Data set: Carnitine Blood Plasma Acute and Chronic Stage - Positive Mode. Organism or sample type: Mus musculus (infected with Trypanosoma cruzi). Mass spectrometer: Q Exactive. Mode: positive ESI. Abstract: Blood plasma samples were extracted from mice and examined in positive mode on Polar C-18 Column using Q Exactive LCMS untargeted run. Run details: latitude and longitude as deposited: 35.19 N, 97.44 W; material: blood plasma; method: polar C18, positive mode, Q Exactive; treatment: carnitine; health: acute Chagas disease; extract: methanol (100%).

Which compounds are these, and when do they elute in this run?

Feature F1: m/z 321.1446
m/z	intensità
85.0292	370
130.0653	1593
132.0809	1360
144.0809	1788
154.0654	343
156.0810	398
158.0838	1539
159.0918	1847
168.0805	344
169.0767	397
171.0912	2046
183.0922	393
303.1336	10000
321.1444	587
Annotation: Formula C16H20N2O5 ([M+H]+), rings plus double bonds: 8. No structure assigned. Elutes at 1.2 min.
Peak assignments: 130.0653 C9H8N+ (C7H13NO5 lost); 132.0809 C9H10N+ (C7H11NO5 lost); 144.0809 C10H10N+ (C6H11NO5 lost); 158.0838 C10H10N2+•; 159.0918 C10H11N2+ (C6H10O5 lost); 303.1336 C16H19N2O4+ (H2O lost); 321.1444 C16H21N2O5+ precursor

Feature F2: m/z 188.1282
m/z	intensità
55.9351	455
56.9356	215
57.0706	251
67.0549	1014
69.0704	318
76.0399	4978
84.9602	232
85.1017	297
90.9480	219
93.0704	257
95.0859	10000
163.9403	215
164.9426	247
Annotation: C9H18NO3+; most likely C9H17NO3 as [M+H]+. No structure assigned. Elutes at 3.9 min.
Ranked candidates for C9H17NO3 [M+H]+: N-Heptanoylglycine, CCCCCCC(=O)NCC(=O)O: 9%; 4-methylhexanoylglycine, CCC(C)CCC(=O)NCC(=O)O: 7%; none of these: 84%
Peak assignments: 67.0549 C5H7+ (C4H11NO3 lost); 76.0399 C2H6NO2+ (C7H12O lost); 95.0859 C7H11+ (C2H7NO3 lost)

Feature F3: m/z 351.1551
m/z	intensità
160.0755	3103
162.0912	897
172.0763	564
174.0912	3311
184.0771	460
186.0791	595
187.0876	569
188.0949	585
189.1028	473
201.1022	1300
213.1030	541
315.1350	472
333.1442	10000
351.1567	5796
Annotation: Best ion formula, uncertain: C17H23N2O6+. Elutes at 0.7 min.
Peak assignments: 160.0755 C10H10NO+ (C7H13NO5 lost); 162.0912 C10H12NO+ (C7H11NO5 lost); 172.0763 C11H10NO+ (C6H13NO5 lost); 174.0912 C11H12NO+ (C6H11NO5 lost); 184.0771 C12H10NO+ (C5H13NO5 lost); 187.0876 C11H11N2O+ (C6H12O5 lost); 189.1028 C11H13N2O+ (C6H10O5 lost); 201.1022 C12H13N2O+ (C5H10O5 lost); 213.1030 C13H13N2O+ (C4H10O5 lost); 315.1350 C17H19N2O4+ (2 H2O lost); 333.1442 C17H21N2O5+ (H2O lost); 351.1567 C17H23N2O6+ precursor

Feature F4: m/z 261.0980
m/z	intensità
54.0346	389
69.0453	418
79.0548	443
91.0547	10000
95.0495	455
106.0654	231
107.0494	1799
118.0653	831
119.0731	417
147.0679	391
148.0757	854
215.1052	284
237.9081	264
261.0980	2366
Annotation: Neutral formula C12H12N4O3 ([M+H]+); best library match Benznidazole, SMILES O=C(Cn1ccnc1[N+](=O)[O-])NCc1ccccc1. Elutes at 3.8 min.
Peak assignments: 54.0346 C3H4N+; 69.0453 C3H5N2+ (C9H8N2O3 lost); 79.0548 C6H7+ (*c1ccccc1); 91.0547 C7H7+ benzyl/tropylium; 95.0495 C6H7O+ (C6H6N4O2 lost); 106.0654 C7H8N+ (*NCc1ccccc1); 107.0494 C7H7O+ (C5H6N4O2 lost); 118.0653 C8H8N+ (C4H5N3O3 lost); 147.0679 C7H7N4+ (C5H6O3 lost); 148.0757 C9H10NO+ (*CC(=O)NCc1ccccc1); 261.0980 C12H13N4O3+ precursor

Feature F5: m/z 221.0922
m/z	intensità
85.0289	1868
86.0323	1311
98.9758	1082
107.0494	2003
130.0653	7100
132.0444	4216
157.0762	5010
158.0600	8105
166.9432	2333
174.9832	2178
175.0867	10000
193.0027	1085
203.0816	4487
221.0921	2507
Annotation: C11H13N2O3+; most likely C11H12N2O3 as [M+H]+. No structure assigned. Elutes at 0.6 min.
Ranked candidates for C11H12N2O3 [M+H]+: Oxindolylalanine, NC(CC1C(=O)Nc2ccccc21)C(=O)O: 28%; O=CC1CC2(O)c3ccccc3NC2(O)N1: 8%; 2-amino-3-(3-hydroxyindol-3-yl)propanoic acid, NC(CC1(O)C=Nc2ccccc21)C(=O)O: 6%; none of these: 58%
Peak assignments: 85.0289 C4H5O2+ (C7H8N2O lost); 107.0494 C7H7O+ (C4H6N2O2 lost); 130.0653 C9H8N+ (C2H5NO3 lost); 132.0444 C8H6NO+ (C3H7NO2 lost); 157.0762 C10H9N2+ (CH2O2 + H2O lost); 158.0600 C10H8NO+ (CH5NO2 lost); 175.0867 C10H11N2O+ (CH2O2 lost); 203.0816 C11H11N2O2+ (H2O lost); 221.0921 C11H13N2O3+ precursor

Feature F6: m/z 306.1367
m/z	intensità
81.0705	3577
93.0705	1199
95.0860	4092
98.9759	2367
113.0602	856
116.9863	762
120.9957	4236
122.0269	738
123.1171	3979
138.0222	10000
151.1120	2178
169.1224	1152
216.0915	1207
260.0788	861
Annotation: Composition C13H24NO5S+; not identified further. Elutes at 3.1 min.
Peak assignments: 81.0705 C6H9+; 93.0705 C7H9+; 95.0860 C7H11+; 98.9759 H3O4S+; 113.0602 C6H9O2+ (C7H15NO3S lost); 120.9957 C3H5O3S+ (C10H19NO2 lost); 122.0269 C3H8NO2S+ (C10H16O3 lost); 123.1171 C9H15+ (C4H9NO5S lost); 138.0222 C3H8NO3S+ (C10H16O2 lost); 151.1120 C10H15O+ (C3H9NO4S lost); 169.1224 C10H17O2+ (C3H7NO3S lost)

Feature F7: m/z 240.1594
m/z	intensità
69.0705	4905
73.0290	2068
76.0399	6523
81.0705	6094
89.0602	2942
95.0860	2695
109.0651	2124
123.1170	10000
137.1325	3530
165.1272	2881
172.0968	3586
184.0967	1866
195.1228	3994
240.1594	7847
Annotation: C13H22NO3+; most likely C13H21NO3 as [M+H]+. No structure assigned. Elutes at 3.3 min.
Ranked candidates for C13H21NO3 [M+H]+: CC(C)=CCCC(C)=CCC(=O)NCC(=O)O (in silico): 18%; none of these: 82%
Peak assignments: 69.0705 C5H9+ (C8H13NO3 lost); 73.0290 C3H5O2+ (C10H17NO lost); 76.0399 C2H6NO2+ (C11H16O lost); 81.0705 C6H9+ (C7H13NO3 lost); 95.0860 C7H11+ (C6H11NO3 lost); 109.0651 C7H9O+ (C6H13NO2 lost); 123.1170 C9H15+ (C4H7NO3 lost); 137.1325 C10H17+ (C3H5NO3 lost); 165.1272 C11H17O+ (C2H5NO2 lost); 172.0968 C8H14NO3+ (C5H8 lost); 184.0967 C9H14NO3+ (C4H8 lost); 240.1594 C13H22NO3+ precursor

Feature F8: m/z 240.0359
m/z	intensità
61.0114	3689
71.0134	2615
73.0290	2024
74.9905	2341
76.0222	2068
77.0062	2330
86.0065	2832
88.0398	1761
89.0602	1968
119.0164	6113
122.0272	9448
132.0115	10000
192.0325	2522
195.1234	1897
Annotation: C7H14NO4S2+; most likely C7H13NO4S2 as [M+H]+. No structure assigned. Class: Carboxylic acids and derivatives. Elutes at 0.6 min.
Ranked candidates for C7H13NO4S2 [M+H]+: CSC(CC(=O)O)SCC(N)C(=O)O (in silico): 21%; none of these: 79%
Peak assignments: 61.0114 C2H5S+ (C5H9NO4S lost); 71.0134 C3H3O2+ (C4H11NO2S2 lost); 73.0290 C3H5O2+ (C4H9NO2S2 lost); 74.9905 C2H3OS+ (C5H11NO3S lost); 76.0222 C2H6NS+ (C5H8O4S lost); 77.0062 C2H5OS+ (C5H9NO3S lost); 86.0065 C3H4NS+ (C4H10O4S lost); 88.0398 C3H6NO2+ (C4H8O2S2 lost); 89.0602 C4H9O2+ (C3H5NO2S2 lost); 119.0164 C4H7O2S+ (C3H7NO2S lost); 122.0272 C3H8NO2S+ (C4H6O2S lost); 132.0115 C4H6NO2S+ (C3H8O2S lost); 192.0325 C6H10NO4S+ (CH4S lost)

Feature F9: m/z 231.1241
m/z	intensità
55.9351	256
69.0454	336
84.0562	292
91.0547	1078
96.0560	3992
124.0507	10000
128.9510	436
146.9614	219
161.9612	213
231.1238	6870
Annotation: C12H15N4O+; most likely C12H14N4O as [M+H]+. No structure assigned. Elutes at 1.8 min.
Ranked candidates for C12H14N4O [M+H]+: 2-(2-aminoimidazol-1-yl)-N-benzylacetamide, Nc1nccn1CC(=O)NCc1ccccc1: 15%; none of these: 85%
Peak assignments: 91.0547 C7H7+ (C5H8N4O lost); 96.0560 C4H6N3+ (C8H9NO lost); 124.0507 C5H6N3O+ (C7H9N lost); 231.1238 C12H15N4O+ precursor

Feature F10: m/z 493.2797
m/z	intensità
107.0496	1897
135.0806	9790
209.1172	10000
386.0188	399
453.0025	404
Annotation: C27H41O8+; most likely C27H40O8 as [M+H]+. No structure assigned. Class: Benzene and substituted derivatives. Elutes at 5.0 min.
Peak assignments: 107.0496 C7H7O+; 135.0806 C9H11O+; 209.1172 C12H17O3+

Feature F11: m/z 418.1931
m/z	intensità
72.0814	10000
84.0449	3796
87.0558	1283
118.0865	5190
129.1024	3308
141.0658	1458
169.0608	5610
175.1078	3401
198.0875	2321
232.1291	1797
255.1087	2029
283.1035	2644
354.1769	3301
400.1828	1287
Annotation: C16H28N5O8+; most likely C16H27N5O8 as [M+H]+. No structure assigned. Class: Polypeptides. Elutes at 0.6 min.
Ranked candidates for C16H27N5O8 [M+H]+: CC(C)C(NC(=O)CNC(=O)CNC(=O)CNC(=O)C(N)CCC(=O)O)C(=O)O (in silico): 21%; none of these: 79%
Peak assignments: 72.0814 C4H10N+; 84.0449 C4H6NO+; 87.0558 C3H7N2O+; 118.0865 C5H12NO2+; 129.1024 C6H13N2O+; 141.0658 C6H9N2O2+; 169.0608 C7H9N2O3+; 175.1078 C7H15N2O3+; 198.0875 C8H12N3O3+; 232.1291 C9H18N3O4+ (C7H10N2O4 lost); 283.1035 C11H15N4O5+ (C5H13NO3 lost); 354.1769 C15H24N5O5+ (CH2O2 + H2O lost); 400.1828 C16H26N5O7+ (H2O lost)
